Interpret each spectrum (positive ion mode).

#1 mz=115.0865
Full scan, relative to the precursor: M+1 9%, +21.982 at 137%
**high (over 33%)** 70.0650 [C4H8N+ (CH3NO lost)]
**mid (8 to 33%)** 71.0682
**low (up to 8%)** 72.0556, 76.0387, 113.1080, 115.0867 [precursor]
Interpretation: The ion is C5H11N2O+. May be an in-source fragment. Confidence 1.00. Retention time: 10.4 min. Collision energy 20.

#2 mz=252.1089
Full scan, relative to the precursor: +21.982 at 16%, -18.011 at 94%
**high (over 33%)** 102.0550 [C4H8NO2+ (C5H10O5 lost)], 216.0859 [C9H14NO5+ (2 H2O lost)], 234.0960 [C9H16NO6+ (H2O lost)]
**mid (8 to 33%)** 90.0558 [C3H8NO2+ (C6H10O5 lost)], 188.0905 [C8H14NO4+ (CH2O2 + H2O lost)]
Interpretation: Ion C9H18NO7+, likely [M+H]+ of C9H17NO7; structure open. Confidence 0.99. Retention time: 11.1 min. Collision energy 20.
Structure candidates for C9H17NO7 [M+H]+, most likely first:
- N-(1-Deoxy-1-fructosyl)alanine, CC(NCC1(O)OC(CO)C(O)C1O)C(=O)O: 0.21
- N-(1-deoxy-fructopyranos-1-yl)-alanine betaine, CC(NCC1(O)OCC(O)C(O)C1O)C(=O)O: 0.16
- CC(NC(C=O)C(O)C(O)C(O)CO)C(=O)O: 0.14
- CC(NCC(=O)C(O)C(O)C(O)CO)C(=O)O: 0.04
- not listed: 0.45

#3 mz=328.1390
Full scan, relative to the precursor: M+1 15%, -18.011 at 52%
**high (over 33%)** 310.1281 [C15H20NO6+ (H2O lost)]
**mid (8 to 33%)** 120.0802 [C8H10N+], 132.0802 [C9H10N+ (C6H12O7 lost)], 166.0856 [C9H12NO2+ (C6H10O5 lost)], 264.1215 [C14H18NO4+ (CH2O2 + H2O lost)], 292.1159 [C15H18NO5+ (2 H2O lost)]
Interpretation: Ion C15H22NO7+, likely [M+H]+ of C15H21NO7; structure open. Likely class: Carboxylic acids and derivatives. Confidence 0.99. Retention time: 11.1 min. Collision energy 20.

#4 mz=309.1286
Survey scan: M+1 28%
**high (over 33%)** 97.0287 [C5H5O2+], 130.0497 [C5H8NO3+ (C6H13NO5 lost)], 225.0868 [C10H13N2O4+ (CH8O4 lost)], 273.1071 [C11H17N2O6+ (2 H2O lost)], 291.1183 [C11H19N2O7+ (H2O lost)], 309.1271 [precursor]
**mid (8 to 33%)** 208.0596 [C10H10NO4+ (CH11NO4 lost)], 274.1109, 276.0893, 294.1000
Interpretation: Ion C11H21N2O8+, likely [M+H]+ of C11H20N2O8; structure open. Likely class: Carboxylic acids and derivatives. Confidence 0.94. Retention time: 11.1 min. Collision energy 20.
Structure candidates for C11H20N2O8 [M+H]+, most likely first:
- NC(=O)CCC(NCC(=O)C(O)C(O)C(O)CO)C(=O)O: 0.45
- NC(=O)CCC(NC(C=O)C(O)C(O)C(O)CO)C(=O)O (in silico): 0.03
- not listed: 0.52

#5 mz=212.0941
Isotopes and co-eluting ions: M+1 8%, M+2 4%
**high (over 33%)** 212.0941 [precursor]
**mid (8 to 33%)** 72.0807 [C4H10N+ (C3H8O4S lost)], 76.0394 [C2H6NO2+ (C5H12O2S lost)], 90.0914 [C4H12NO+ (C3H6O3S lost)], 123.0105 [C3H7O3S+ (C4H11NO lost)]
**low (up to 8%)** 168.0679 [C5H14NO3S+ (C2H4O lost)]
Interpretation: The ion is C7H18NO4S+. Confidence 1.00. Retention time: 10.3 min. Collision energy 20.
Structure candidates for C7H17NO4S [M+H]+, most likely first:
- C[N+](C)(CCO)CCCS(=O)(=O)[O-]: 0.30
- not listed: 0.70

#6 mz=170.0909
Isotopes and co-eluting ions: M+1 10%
**high (over 33%)** 124.0868 [C6H10N3+ (CH2O2 lost)]
**mid (8 to 33%)** 83.0604 [C4H7N2+ (C3H5NO2 lost)], 96.0680, 97.0756 [C5H9N2+ (C2H3NO2 lost)], 109.0758 [C6H9N2+ (CH3NO2 lost)], 170.0919 [precursor]
**low (up to 8%)** 125.0698 [C6H9N2O+ (CH3NO lost)], 125.0898
Interpretation: Ion C7H12N3O2+, likely [M+H]+ of C7H11N3O2; structure open. Likely class: Carboxylic acids and derivatives. Confidence 0.98. Retention time: 10.5 min. Collision energy 20.
Structure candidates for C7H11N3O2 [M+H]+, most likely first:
- 1-Methyl-L-histidine, Cn1cnc(CC(N)C(=O)O)c1: 0.40
- 3-methylhistidine, Cn1cncc1CC(N)C(=O)O: 0.29
- not listed: 0.31

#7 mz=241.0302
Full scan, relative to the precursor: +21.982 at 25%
**high (over 33%)** 74.0233 [C2H4NO2+ (C4H9NO2S2 lost)], 120.0113 [C3H6NO2S+ (C3H7NO2S lost)], 151.9828 [C3H6NO2S2+ (C3H7NO2 lost)]
**mid (8 to 33%)** 74.0057 [C2H4NS+ (C4H9NO4S lost)], 122.0266 [C3H8NO2S+ (C3H5NO2S lost)], 241.0307 [precursor]
Interpretation: Cystine, NC(CSSCC(N)C(=O)O)C(=O)O; C6H12N2O4S2, [M+H]+. No standard was run. Likely class: Carboxylic acids and derivatives. Confidence 0.91. Retention time: 11.9 min. Collision energy 20.
Structure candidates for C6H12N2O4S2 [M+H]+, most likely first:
- Cystine, NC(CSSCC(N)C(=O)O)C(=O)O: 0.91
- not listed: 0.09

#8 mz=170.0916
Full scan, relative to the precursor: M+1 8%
**high (over 33%)** 124.0865 [C6H10N3+ (CH2O2 lost)]
**mid (8 to 33%)** 83.0601 [C4H7N2+ (C3H5NO2 lost)], 96.0679, 97.0756 [C5H9N2+ (C2H3NO2 lost)], 109.0760 [C6H9N2+ (CH3NO2 lost)], 170.0919 [precursor]
**low (up to 8%)** 81.0443 [C4H5N2+ (C3H7NO2 lost)], 125.0893
Interpretation: Ion C7H12N3O2+, likely [M+H]+ of C7H11N3O2; structure open. Likely class: Carboxylic acids and derivatives. Confidence 0.99. Retention time: 11.1 min. Collision energy 20.
Structure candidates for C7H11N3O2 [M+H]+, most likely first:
- 1-Methyl-L-histidine, Cn1cnc(CC(N)C(=O)O)c1: 0.40
- 3-methylhistidine, Cn1cncc1CC(N)C(=O)O: 0.29
- not listed: 0.31

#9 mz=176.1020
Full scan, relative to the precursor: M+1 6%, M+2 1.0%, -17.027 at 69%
**high (over 33%)** 70.0650 [C4H8N+ (C2H6N2O3 lost)], 113.0709 [C5H9N2O+ (CH5NO2 lost)], 159.0759 [C6H11N2O3+ (NH3 lost)]
**mid (8 to 33%)** 114.0549 [C5H8NO2+ (CH6N2O lost)], 115.0864 [C5H11N2O+ (CH3NO2 lost)], 116.0705 [C5H10NO2+ (*CCCC(N)C(=O)O)]
**low (up to 8%)** 71.0491 [C4H7O+ (C2H7N3O2 lost)], 71.0686
Interpretation: Citrulline, NC(=O)NCCCC(N)C(=O)O; C6H13N3O3, [M+H]+. No standard was run. Likely class: Carboxylic acids and derivatives. Confidence 0.94. Retention time: 10.4 min. Collision energy 20.
Structure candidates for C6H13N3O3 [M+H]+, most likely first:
- Citrulline, NC(=O)NCCCC(N)C(=O)O: 0.94
- not listed: 0.06

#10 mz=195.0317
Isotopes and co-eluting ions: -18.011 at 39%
**high (over 33%)** 73.0280 [C3H5O2+ (C3H6O3S lost)], 105.0006 [C3H5O2S+ (C3H6O3 lost)]
**mid (8 to 33%)** 77.0057 [C2H5OS+ (C4H6O4 lost)], 85.0284 [C4H5O2+ (C2H6O3S lost)]
Interpretation: Ion C6H11O5S+, likely [M+H]+ of C6H10O5S; structure open. Confidence 0.97. Retention time: 10.7 min. Collision energy 20.
Structure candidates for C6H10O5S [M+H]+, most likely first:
- 3-(2-carboxyethylsulfinyl)propanoic acid, O=C(O)CCS(=O)CCC(=O)O: 0.41
- not listed: 0.59

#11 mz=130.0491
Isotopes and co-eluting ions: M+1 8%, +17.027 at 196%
**high (over 33%)** 84.0449 [C4H6NO+ (CH2O2 lost)]
**mid (8 to 33%)** 72.0810, 83.0597, 114.0907, 130.0498 [precursor]
Interpretation: The ion is C5H8NO3+. Confidence 0.92. Retention time: 10.1 min. Collision energy 20.
Structure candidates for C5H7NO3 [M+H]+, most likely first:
- Pyroglutamic acid, O=C1CCC(C(=O)O)N1: 0.22
- not listed: 0.78

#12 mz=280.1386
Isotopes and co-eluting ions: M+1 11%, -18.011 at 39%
**high (over 33%)** 262.1290 [C11H20NO6+ (H2O lost)]
**mid (8 to 33%)** 72.0808 [C4H10N+], 84.0811 [C5H10N+ (C6H12O7 lost)], 97.0284 [C5H5O2+ (C6H17NO5 lost)], 118.0856 [C5H12NO2+ (C6H10O5 lost)], 127.0389 [C6H7O3+ (C5H15NO4 lost)], 198.1111 [C10H16NO3+ (CH6O4 lost)], 216.1222 [C10H18NO4+ (CH2O2 + H2O lost)], 244.1170 [C11H18NO5+ (2 H2O lost)], 263.1297
Interpretation: Ion C11H22NO7+, likely [M+H]+ of C11H21NO7; structure open. Likely class: Carboxylic acids and derivatives. Confidence 0.97. Retention time: 10.4 min. Collision energy 20.
Structure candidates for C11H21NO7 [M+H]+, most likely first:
- N-(1-Deoxy-1-fructosyl)valine, CC(C)C(NCC1(O)OC(CO)C(O)C1O)C(=O)O: 0.15
- CC(C)C(NCC(=O)C(O)C(O)C(O)CO)C(=O)O: 0.08
- N-(1-deoxy-fructopyranos-1-yl)-valine betaine, CC(C)C(NCC1(O)OCC(O)C(O)C1O)C(=O)O: 0.07
- not listed: 0.70

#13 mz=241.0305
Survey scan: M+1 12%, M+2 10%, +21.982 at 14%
**high (over 33%)** 74.0231 [C2H4NO2+ (C4H9NO2S2 lost)], 120.0112 [C3H6NO2S+ (C3H7NO2S lost)], 122.0265 [C3H8NO2S+ (C3H5NO2S lost)], 151.9827 [C3H6NO2S2+ (C3H7NO2 lost)]
**mid (8 to 33%)** 74.0058 [C2H4NS+ (C4H9NO4S lost)], 241.0320 [precursor]
**low (up to 8%)** 98.9754 [H3O4S+ (C6H10N2S lost)], 153.9772, 195.0251 [C5H11N2O2S2+ (CH2O2 lost)]
Interpretation: Cystine, NC(CSSCC(N)C(=O)O)C(=O)O; C6H12N2O4S2, [M+H]+. No standard was run. Likely class: Carboxylic acids and derivatives. Confidence 0.91. Retention time: 12.0 min. Collision energy 20.
Structure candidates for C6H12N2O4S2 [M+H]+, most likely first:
- Cystine, NC(CSSCC(N)C(=O)O)C(=O)O: 0.91
- not listed: 0.09

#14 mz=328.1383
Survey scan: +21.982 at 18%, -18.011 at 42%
**high (over 33%)** 310.1278 [C15H20NO6+ (H2O lost)]
**mid (8 to 33%)** 120.0806 [C8H10N+], 132.0796 [C9H10N+ (C6H12O7 lost)], 166.0860 [C9H12NO2+ (C6H10O5 lost)], 264.1203 [C14H18NO4+ (CH2O2 + H2O lost)], 292.1183 [C15H18NO5+ (2 H2O lost)]
Interpretation: Ion C15H22NO7+, likely [M+H]+ of C15H21NO7; structure open. Likely class: Carboxylic acids and derivatives. Confidence 0.99. Retention time: 11.0 min. Collision energy 20.

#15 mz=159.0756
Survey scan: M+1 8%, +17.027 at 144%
**high (over 33%)** 70.0651 [C4H8N+ (C2H3NO3 lost)], 113.0714 [C5H9N2O+ (CH2O2 lost)]
**mid (8 to 33%)** 71.0490 [C4H7O+ (C2H4N2O2 lost)]
**low (up to 8%)** 113.0613, 114.0551 [C5H8NO2+ (CH3NO lost)], 159.0772 [precursor]
Interpretation: The ion is C6H11N2O3+. This ion alone may not settle the call. Confidence 0.96. Retention time: 10.4 min. Collision energy 20.

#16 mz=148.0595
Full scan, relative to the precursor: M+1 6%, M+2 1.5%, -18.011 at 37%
**high (over 33%)** 84.0443 [C4H6NO+ (CH2O2 + H2O lost)]
**mid (8 to 33%)** 102.0550 [C4H8NO2+ (CH2O2 lost)], 130.0493 [C5H8NO3+ (H2O lost)]
**low (up to 8%)** 85.0476
Interpretation: glutamic acid, NC(CCC(=O)O)C(=O)O; C5H9NO4, [M+H]+. No standard was run. Likely class: Carboxylic acids and derivatives. Confidence 0.94. Retention time: 10.5 min. Collision energy 20.
Structure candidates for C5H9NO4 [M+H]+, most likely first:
- glutamic acid, NC(CCC(=O)O)C(=O)O: 0.94
- not listed: 0.06

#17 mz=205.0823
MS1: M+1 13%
**high (over 33%)** 84.0446 [C4H6NO+ (C3H7NO4 lost)], 85.0285 [C4H5O2+ (C3H8N2O3 lost)], 130.0492 [C5H8NO3+ (C2H5NO2 lost)]
**mid (8 to 33%)** 76.0395 [C2H6NO2+ (C5H7NO3 lost)], 142.0491 [C6H8NO3+ (CH5NO2 lost)]
Interpretation: Ion C7H13N2O5+, likely [M+H]+ of C7H12N2O5; structure open. Likely class: Carboxylic acids and derivatives. Confidence 1.00. Retention time: 10.8 min. Collision energy 20.

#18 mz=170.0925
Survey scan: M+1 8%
**high (over 33%)** 124.0866 [C6H10N3+ (CH2O2 lost)]
**mid (8 to 33%)** 83.0601 [C4H7N2+ (C3H5NO2 lost)], 96.0682, 97.0752 [C5H9N2+ (C2H3NO2 lost)], 109.0758 [C6H9N2+ (CH3NO2 lost)], 170.0914 [precursor]
**low (up to 8%)** 81.0444 [C4H5N2+ (C3H7NO2 lost)], 95.0605 [C5H7N2+ (C2H5NO2 lost)], 125.0902
Interpretation: Ion C7H12N3O2+, likely [M+H]+ of C7H11N3O2; structure open. Likely class: Carboxylic acids and derivatives. Confidence 0.99. Retention time: 11.2 min. Collision energy 20.
Structure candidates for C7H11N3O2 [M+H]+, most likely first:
- 1-Methyl-L-histidine, Cn1cnc(CC(N)C(=O)O)c1: 0.40
- 3-methylhistidine, Cn1cncc1CC(N)C(=O)O: 0.29
- not listed: 0.31

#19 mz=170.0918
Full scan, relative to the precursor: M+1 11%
**high (over 33%)** 124.0868 [C6H10N3+ (CH2O2 lost)]
**mid (8 to 33%)** 83.0600 [C4H7N2+ (C3H5NO2 lost)], 96.0678, 97.0757 [C5H9N2+ (C2H3NO2 lost)], 109.0760 [C6H9N2+ (CH3NO2 lost)], 125.0895, 170.0917 [precursor]
**low (up to 8%)** 81.0448 [C4H5N2+ (C3H7NO2 lost)]
Interpretation: Ion C7H12N3O2+, likely [M+H]+ of C7H11N3O2; structure open. Likely class: Carboxylic acids and derivatives. Confidence 0.99. Retention time: 11.3 min. Collision energy 20.
Structure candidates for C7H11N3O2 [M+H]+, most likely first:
- 1-Methyl-L-histidine, Cn1cnc(CC(N)C(=O)O)c1: 0.40
- 3-methylhistidine, Cn1cncc1CC(N)C(=O)O: 0.29
- not listed: 0.31

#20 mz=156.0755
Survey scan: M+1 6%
**high (over 33%)** 110.0711 [C5H8N3+ (CH2O2 lost)]
**mid (8 to 33%)** 83.0605 [C4H7N2+ (C2H3NO2 lost)], 93.0441 [C5H5N2+ (CH5NO2 lost)], 95.0603 [C5H7N2+ (CH3NO2 lost)], 98.9756, 156.0755 [precursor]
Interpretation: histidine, NC(Cc1c[nH]cn1)C(=O)O or a close isomer (C6H9N3O2, [M+H]+). Confidence 0.94. Retention time: 11.5 min. Collision energy 20.
Structure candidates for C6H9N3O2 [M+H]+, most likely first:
- histidine, NC(Cc1c[nH]cn1)C(=O)O: 0.47
- not listed: 0.53

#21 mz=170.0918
**high (over 33%)** 124.0869 [C6H10N3+ (CH2O2 lost)]
**mid (8 to 33%)** 83.0599 [C4H7N2+ (C3H5NO2 lost)], 96.0684, 97.0763 [C5H9N2+ (C2H3NO2 lost)], 109.0763 [C6H9N2+ (CH3NO2 lost)], 125.0905, 170.0910 [precursor]
**low (up to 8%)** 68.0495 [C4H6N+ (C3H6N2O2 lost)], 81.0445 [C4H5N2+ (C3H7NO2 lost)], 95.0609 [C5H7N2+ (C2H5NO2 lost)]
Interpretation: Ion C7H12N3O2+, likely [M+H]+ of C7H11N3O2; structure open. Likely class: Carboxylic acids and derivatives. Confidence 0.98. Retention time: 11.9 min. Collision energy 20.
Structure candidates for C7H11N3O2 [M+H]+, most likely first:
- 1-Methyl-L-histidine, Cn1cnc(CC(N)C(=O)O)c1: 0.39
- 3-methylhistidine, Cn1cncc1CC(N)C(=O)O: 0.29
- not listed: 0.32

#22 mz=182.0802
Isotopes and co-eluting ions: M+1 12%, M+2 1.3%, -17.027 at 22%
**high (over 33%)** 91.0543 [C7H7+ benzyl/tropylium], 119.0492 [C8H7O+ (CH5NO2 lost)], 123.0438 [C7H7O2+ (C2H5NO lost)], 136.0753 [C8H10NO+ tyrosine immonium]
**mid (8 to 33%)** 95.0494 [C6H7O+ (*c1ccc(O)cc1)], 137.0788, 147.0436 [C9H7O2+ (H2O + NH3 lost)], 165.0540 [C9H9O3+ (NH3 lost)]
**low (up to 8%)** 107.0496 [C7H7O+ hydroxybenzyl], 120.0522
Interpretation: Tyrosine, NC(Cc1ccc(O)cc1)C(=O)O; C9H11NO3, [M+H]+. No standard was run. Confidence 0.91. Retention time: 9.5 min. Collision energy 20.
Structure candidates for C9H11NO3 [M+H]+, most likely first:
- Tyrosine, NC(Cc1ccc(O)cc1)C(=O)O: 0.91
- not listed: 0.09

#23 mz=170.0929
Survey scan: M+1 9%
**high (over 33%)** 124.0866 [C6H10N3+ (CH2O2 lost)]
**mid (8 to 33%)** 83.0606 [C4H7N2+ (C3H5NO2 lost)], 96.0680, 109.0765 [C6H9N2+ (CH3NO2 lost)], 170.0919 [precursor]
**low (up to 8%)** 81.0449 [C4H5N2+ (C3H7NO2 lost)], 97.0750 [C5H9N2+ (C2H3NO2 lost)], 125.0702 [C6H9N2O+ (CH3NO lost)], 125.0895
Interpretation: Ion C7H12N3O2+, likely [M+H]+ of C7H11N3O2; structure open. Likely class: Carboxylic acids and derivatives. Confidence 0.99. Retention time: 11.3 min. Collision energy 20.
Structure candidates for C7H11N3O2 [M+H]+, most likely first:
- 1-Methyl-L-histidine, Cn1cnc(CC(N)C(=O)O)c1: 0.40
- 3-methylhistidine, Cn1cncc1CC(N)C(=O)O: 0.29
- not listed: 0.31

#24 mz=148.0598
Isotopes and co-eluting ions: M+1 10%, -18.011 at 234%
**high (over 33%)** 84.0443 [C4H6NO+ (CH2O2 + H2O lost)]
**mid (8 to 33%)** 102.0546 [C4H8NO2+ (CH2O2 lost)], 130.0497 [C5H8NO3+ (H2O lost)]
**low (up to 8%)** 85.0473
Interpretation: glutamic acid, NC(CCC(=O)O)C(=O)O; C5H9NO4, [M+H]+. No standard was run. Likely class: Carboxylic acids and derivatives. Confidence 0.93. Retention time: 10.4 min. Collision energy 20.
Structure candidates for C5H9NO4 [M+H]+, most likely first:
- glutamic acid, NC(CCC(=O)O)C(=O)O: 0.93
- not listed: 0.07

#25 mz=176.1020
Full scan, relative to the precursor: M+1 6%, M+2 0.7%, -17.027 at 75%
**high (over 33%)** 70.0650 [C4H8N+ (C2H6N2O3 lost)], 113.0709 [C5H9N2O+ (CH5NO2 lost)], 159.0759 [C6H11N2O3+ (NH3 lost)]
**mid (8 to 33%)** 114.0548 [C5H8NO2+ (CH6N2O lost)], 115.0863 [C5H11N2O+ (CH3NO2 lost)], 116.0707 [C5H10NO2+ (*CCCC(N)C(=O)O)]
**low (up to 8%)** 71.0686
Interpretation: Citrulline, NC(=O)NCCCC(N)C(=O)O; C6H13N3O3, [M+H]+. No standard was run. Confidence 0.92. Retention time: 10.4 min. Collision energy 20.
Structure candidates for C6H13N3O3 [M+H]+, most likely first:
- Citrulline, NC(=O)NCCCC(N)C(=O)O: 0.92
- not listed: 0.08

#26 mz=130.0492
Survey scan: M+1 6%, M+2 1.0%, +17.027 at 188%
**high (over 33%)** 84.0443 [C4H6NO+ (CH2O2 lost)]
**mid (8 to 33%)** 130.0500 [precursor]
**low (up to 8%)** 85.0480
Interpretation: The ion is C5H8NO3+. This ion alone may not settle the call. Confidence 0.95. Retention time: 10.2 min. Collision energy 20.

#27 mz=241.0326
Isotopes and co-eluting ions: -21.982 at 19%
**high (over 33%)** 120.0108 [C3H6NO2S+ (C3H7NO2S lost)], 122.0265 [C3H8NO2S+ (C3H5NO2S lost)], 151.9822 [C3H6NO2S2+ (C3H7NO2 lost)]
**mid (8 to 33%)** 74.0057 [C2H4NS+ (C4H9NO4S lost)], 74.0237 [C2H4NO2+ (C4H9NO2S2 lost)]
Interpretation: Cystine, NC(CSSCC(N)C(=O)O)C(=O)O; C6H12N2O4S2, [M+H]+. No standard was run. Likely class: Carboxylic acids and derivatives. Confidence 0.91. Retention time: 11.9 min. Collision energy 20.
Structure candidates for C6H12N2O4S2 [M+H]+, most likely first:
- Cystine, NC(CSSCC(N)C(=O)O)C(=O)O: 0.91
- not listed: 0.09

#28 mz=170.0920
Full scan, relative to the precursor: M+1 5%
**high (over 33%)** 124.0868 [C6H10N3+ (CH2O2 lost)]
**mid (8 to 33%)** 83.0599 [C4H7N2+ (C3H5NO2 lost)], 96.0680, 109.0764 [C6H9N2+ (CH3NO2 lost)], 170.0916 [precursor]
**low (up to 8%)** 81.0444 [C4H5N2+ (C3H7NO2 lost)], 97.0765 [C5H9N2+ (C2H3NO2 lost)], 125.0896
Interpretation: Ion C7H12N3O2+, likely [M+H]+ of C7H11N3O2; structure open. Confidence 0.99. Retention time: 11.4 min. Collision energy 20.
Structure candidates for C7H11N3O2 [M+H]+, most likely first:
- 1-Methyl-L-histidine, Cn1cnc(CC(N)C(=O)O)c1: 0.40
- 3-methylhistidine, Cn1cncc1CC(N)C(=O)O: 0.29
- not listed: 0.31

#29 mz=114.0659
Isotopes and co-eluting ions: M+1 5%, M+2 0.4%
**high (over 33%)** 114.0663 [precursor]
**mid (8 to 33%)** 86.0714 [C3H8N3+ (CO lost)]
**low (up to 8%)** 70.0647, 72.0449 [C3H6NO+ (CH2N2 lost)], 72.0805, 74.0972, 87.0745
Interpretation: The ion is C4H8N3O+. May be an in-source fragment. Confidence 1.00. Retention time: 9.6 min. Collision energy 20.

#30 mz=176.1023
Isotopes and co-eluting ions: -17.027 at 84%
**high (over 33%)** 70.0651 [C4H8N+ (C2H6N2O3 lost)], 113.0707 [C5H9N2O+ (CH5NO2 lost)], 159.0758 [C6H11N2O3+ (NH3 lost)]
**low (up to 8%)** 71.0488 [C4H7O+ (C2H7N3O2 lost)], 71.0689, 114.0545 [C5H8NO2+ (CH6N2O lost)], 115.0865 [C5H11N2O+ (CH3NO2 lost)], 116.0709 [C5H10NO2+ (*CCCC(N)C(=O)O)]
Interpretation: Citrulline, NC(=O)NCCCC(N)C(=O)O; C6H13N3O3, [M+H]+. No standard was run. Likely class: Carboxylic acids and derivatives. Confidence 0.94. Retention time: 10.4 min. Collision energy 20.
Structure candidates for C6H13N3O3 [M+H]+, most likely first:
- Citrulline, NC(=O)NCCCC(N)C(=O)O: 0.94
- not listed: 0.06

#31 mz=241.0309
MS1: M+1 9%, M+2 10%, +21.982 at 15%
**high (over 33%)** 74.0053 [C2H4NS+ (C4H9NO4S lost)], 74.0233 [C2H4NO2+ (C4H9NO2S2 lost)], 120.0112 [C3H6NO2S+ (C3H7NO2S lost)], 122.0264 [C3H8NO2S+ (C3H5NO2S lost)], 151.9826 [C3H6NO2S2+ (C3H7NO2 lost)]
**mid (8 to 33%)** 241.0293 [precursor]
**low (up to 8%)** 76.0217 [C2H6NS+ (C4H7NO4S lost)], 195.0260 [C5H11N2O2S2+ (CH2O2 lost)]
Interpretation: Cystine, NC(CSSCC(N)C(=O)O)C(=O)O; C6H12N2O4S2, [M+H]+. No standard was run. Likely class: Carboxylic acids and derivatives. Confidence 0.91. Retention time: 12.0 min. Collision energy 20.
Structure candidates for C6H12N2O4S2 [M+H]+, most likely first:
- Cystine, NC(CSSCC(N)C(=O)O)C(=O)O: 0.91
- not listed: 0.09

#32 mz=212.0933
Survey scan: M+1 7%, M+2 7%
**high (over 33%)** 212.0946 [precursor]
**mid (8 to 33%)** 72.0809 [C4H10N+ (C3H8O4S lost)], 76.0391 [C2H6NO2+ (C5H12O2S lost)], 90.0907 [C4H12NO+ (C3H6O3S lost)], 123.0106 [C3H7O3S+ (C4H11NO lost)], 168.0686 [C5H14NO3S+ (C2H4O lost)]
**low (up to 8%)** 88.0750 [C4H10NO+ (C3H8O3S lost)]
Interpretation: The ion is C7H18NO4S+. Confidence 1.00. Retention time: 10.3 min. Collision energy 20.
Structure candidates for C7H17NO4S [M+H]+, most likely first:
- C[N+](C)(CCO)CCCS(=O)(=O)[O-]: 0.30
- not listed: 0.70

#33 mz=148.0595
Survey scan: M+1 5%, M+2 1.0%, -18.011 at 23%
**high (over 33%)** 84.0442 [C4H6NO+ (CH2O2 + H2O lost)]
**mid (8 to 33%)** 102.0547 [C4H8NO2+ (CH2O2 lost)], 130.0492 [C5H8NO3+ (H2O lost)]
**low (up to 8%)** 85.0476
Interpretation: glutamic acid, NC(CCC(=O)O)C(=O)O; C5H9NO4, [M+H]+. No standard was run. Likely class: Carboxylic acids and derivatives. Confidence 0.94. Retention time: 10.6 min. Collision energy 20.
Structure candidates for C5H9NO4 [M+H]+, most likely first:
- glutamic acid, NC(CCC(=O)O)C(=O)O: 0.94
- not listed: 0.06

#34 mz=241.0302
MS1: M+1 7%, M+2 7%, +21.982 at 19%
**high (over 33%)** 74.0056 [C2H4NS+ (C4H9NO4S lost)], 74.0236 [C2H4NO2+ (C4H9NO2S2 lost)], 120.0115 [C3H6NO2S+ (C3H7NO2S lost)], 122.0273 [C3H8NO2S+ (C3H5NO2S lost)], 151.9831 [C3H6NO2S2+ (C3H7NO2 lost)]
**mid (8 to 33%)** 241.0305 [precursor]
Interpretation: Cystine, NC(CSSCC(N)C(=O)O)C(=O)O; C6H12N2O4S2, [M+H]+. No standard was run. Likely class: Carboxylic acids and derivatives. Confidence 0.91. Retention time: 11.9 min. Collision energy 20.
Structure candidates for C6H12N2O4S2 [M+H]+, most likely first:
- Cystine, NC(CSSCC(N)C(=O)O)C(=O)O: 0.91
- not listed: 0.09

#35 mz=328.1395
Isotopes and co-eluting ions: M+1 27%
**high (over 33%)** 120.0801 [C8H10N+], 148.0597 [C5H10NO4+ (C10H12O3 lost)], 310.1277 [C15H20NO6+ (H2O lost)]
**mid (8 to 33%)** 264.1215 [C14H18NO4+ (CH2O2 + H2O lost)], 292.1163 [C15H18NO5+ (2 H2O lost)]
Interpretation: Ion C15H22NO7+, likely [M+H]+ of C15H21NO7; structure open. Confidence 0.95. Retention time: 10.6 min. Collision energy 20.

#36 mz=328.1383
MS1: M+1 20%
**high (over 33%)** 310.1288 [C15H20NO6+ (H2O lost)]
**mid (8 to 33%)** 97.0285 [C5H5O2+], 120.0804 [C8H10N+], 130.0494 [C5H8NO3+ (C10H14O4 lost)], 132.0804 [C9H10N+ (C6H12O7 lost)], 148.0602 [C5H10NO4+ (C10H12O3 lost)], 166.0860 [C9H12NO2+ (C6H10O5 lost)], 264.1225 [C14H18NO4+ (CH2O2 + H2O lost)], 292.1167 [C15H18NO5+ (2 H2O lost)], 311.1318
Interpretation: Ion C15H22NO7+, likely [M+H]+ of C15H21NO7; structure open. Likely class: Carboxylic acids and derivatives. Confidence 0.97. Retention time: 10.6 min. Collision energy 20.

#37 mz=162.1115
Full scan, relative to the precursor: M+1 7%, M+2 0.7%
**high (over 33%)** 103.0390 [C4H7O3+ (C3H9N lost)], 162.1120 [precursor]
**mid (8 to 33%)** 85.0284 [C4H5O2+ (C3H11NO lost)], 102.0912 [C5H12NO+ (C2H4O2 lost)]
**low (up to 8%)** 95.0492 [C6H7O+ (CH9NO2 lost)], 119.0488, 123.0439
Interpretation: The ion is C7H16NO3+. Confidence 1.00. Retention time: 9.5 min. Collision energy 20.

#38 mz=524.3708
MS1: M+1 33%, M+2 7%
**high (over 33%)** 104.1070 [C5H14NO+], 184.0722 [C5H15NO4P+], 524.3704 [precursor]
**mid (8 to 33%)** 522.3543
**low (up to 8%)** 86.0962 [C5H12N+], 105.1110, 185.0760, 506.3610 [C26H53NO6P+ (H2O lost)]
Interpretation: The ion is C26H55NO7P+. Likely class: Glycerophospholipids. Confidence 1.00. Retention time: 9.3 min. Collision energy 20.

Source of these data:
Organism or sample type: Homo sapiens
MS platform: Bruker Impact II QqTOF
Material: serum
Clinical group: decompensated NAFLD-related cirrhosis
Method: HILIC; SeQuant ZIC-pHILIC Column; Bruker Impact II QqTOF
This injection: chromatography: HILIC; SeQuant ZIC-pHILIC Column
Project: Cirrhosis-related metabolomics study
